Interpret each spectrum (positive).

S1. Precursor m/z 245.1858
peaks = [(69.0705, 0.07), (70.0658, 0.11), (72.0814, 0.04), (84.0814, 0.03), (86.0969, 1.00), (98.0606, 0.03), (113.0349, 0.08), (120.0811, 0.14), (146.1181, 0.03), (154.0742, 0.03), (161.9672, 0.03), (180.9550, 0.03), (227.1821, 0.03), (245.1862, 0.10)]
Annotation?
Formula C12H24N2O3, ion [M+H]+. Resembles H-Leu-Ile-OH (CCC(C)C(NC(=O)C(N)CC(C)C)C(=O)O) but not peak for peak; possibly an isomer. Alternative with the same formula: Leucylleucine (CC(C)CC(N)C(=O)NC(CC(C)C)C(=O)O). (Organic acids and derivatives / Carboxylic acids and derivatives). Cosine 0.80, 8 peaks. Retention time: 361 s.
Fragment ions: 245.1862 C12H25N2O3+ (precursor); 146.1181 C7H16NO2+ (loss of C5H9NO); 120.0811 C8H10N+; 86.0969 C5H12N+; 84.0814 C5H10N+; 72.0814 C4H10N+; 70.0658 C4H8N+; 69.0705 C5H9+

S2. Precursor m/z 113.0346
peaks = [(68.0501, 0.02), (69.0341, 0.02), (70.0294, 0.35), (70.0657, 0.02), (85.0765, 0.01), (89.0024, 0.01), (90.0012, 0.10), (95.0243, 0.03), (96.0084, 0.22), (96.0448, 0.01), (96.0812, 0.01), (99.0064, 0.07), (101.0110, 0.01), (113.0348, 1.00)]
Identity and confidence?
Composition C4H5N2O2+; not identified further. Possibly formed in the source. Retention time: 372 s.
Fragment ions: 113.0348 C4H5N2O2+ (precursor); 96.0084 C4H2NO2+ (loss of NH3); 95.0243 C4H3N2O+ (loss of H2O); 70.0294 C3H4NO+ (loss of HNCO)

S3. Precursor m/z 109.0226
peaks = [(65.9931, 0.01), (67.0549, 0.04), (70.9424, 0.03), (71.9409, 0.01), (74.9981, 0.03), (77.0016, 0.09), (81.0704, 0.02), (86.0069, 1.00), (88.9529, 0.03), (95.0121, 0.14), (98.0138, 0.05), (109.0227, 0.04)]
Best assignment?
No annotation. Retention time: 379 s.

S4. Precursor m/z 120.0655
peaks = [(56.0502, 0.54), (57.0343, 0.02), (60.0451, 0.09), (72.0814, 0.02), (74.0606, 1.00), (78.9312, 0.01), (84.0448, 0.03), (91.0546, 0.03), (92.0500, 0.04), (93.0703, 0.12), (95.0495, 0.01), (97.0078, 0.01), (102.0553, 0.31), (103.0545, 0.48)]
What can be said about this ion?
[M+H]+, C4H9NO3, CC(O)C(N)C(=O)O, threonine [level 2] Alternative with the same formula: N-Methylserine (CNC(CO)C(=O)O). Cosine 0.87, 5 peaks. Retention time: 398 s.
Fragment ions: 102.0553 C4H8NO2+ (loss of H2O); 84.0448 C4H6NO+ (loss of 2 H2O); 74.0606 C3H8NO+ (loss of CH2O2); 56.0502 C3H6N+ (loss of CH2O2 + H2O)

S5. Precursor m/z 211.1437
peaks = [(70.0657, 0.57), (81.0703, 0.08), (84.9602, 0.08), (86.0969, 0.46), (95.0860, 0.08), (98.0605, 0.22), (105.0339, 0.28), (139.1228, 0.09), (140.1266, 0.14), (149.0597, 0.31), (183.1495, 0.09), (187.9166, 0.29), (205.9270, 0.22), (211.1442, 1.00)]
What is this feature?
Composition C11H19N2O2+; not identified further. Retention time: 400 s.
Fragment ions: 211.1442 C11H19N2O2+ (precursor); 183.1495 C10H19N2O+ (loss of CO); 139.1228 C8H15N2+ (loss of C3H4O2); 105.0339 C7H5O+; 98.0605 C5H8NO+; 95.0860 C7H11+; 86.0969 C5H12N+; 81.0703 C6H9+; 70.0657 C4H8N+
Structure candidates for C11H18N2O2 [M+H]+, most likely first: Cyclo(proline-leucine), CC(C)CC1NC(=O)C2CCCN2C1=O (0.13); none of these (0.87)

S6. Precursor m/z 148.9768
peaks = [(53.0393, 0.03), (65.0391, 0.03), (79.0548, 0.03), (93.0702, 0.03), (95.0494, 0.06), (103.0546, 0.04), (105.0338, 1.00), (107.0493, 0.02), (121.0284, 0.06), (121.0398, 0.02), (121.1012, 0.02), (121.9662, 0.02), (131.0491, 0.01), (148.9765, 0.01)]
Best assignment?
Unassigned. Retention time: 408 s.

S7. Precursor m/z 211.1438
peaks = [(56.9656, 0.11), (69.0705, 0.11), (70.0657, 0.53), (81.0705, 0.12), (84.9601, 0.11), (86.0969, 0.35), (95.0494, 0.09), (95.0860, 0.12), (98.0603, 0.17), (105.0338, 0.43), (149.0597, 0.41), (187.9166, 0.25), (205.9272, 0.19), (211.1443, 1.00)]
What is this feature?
Composition C11H19N2O2+; not identified further. Class: Carboxylic acids and derivatives. Retention time: 434 s.
Fragment ions: 211.1443 C11H19N2O2+ (precursor); 105.0338 C7H5O+; 98.0603 C5H8NO+; 95.0860 C7H11+; 95.0494 C6H7O+; 86.0969 C5H12N+; 81.0705 C6H9+; 70.0657 C4H8N+; 69.0705 C5H9+

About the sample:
Organism or sample type: Golden Syrian hamster
Acquired on: Q Exactive Plus
Preparation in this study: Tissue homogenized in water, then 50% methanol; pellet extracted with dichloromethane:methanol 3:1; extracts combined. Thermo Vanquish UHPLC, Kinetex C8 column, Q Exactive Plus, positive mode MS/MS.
Material: gut
Treatment: antibiotics
Method: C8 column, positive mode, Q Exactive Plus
Health: infected with Leishmania donovani
Dataset: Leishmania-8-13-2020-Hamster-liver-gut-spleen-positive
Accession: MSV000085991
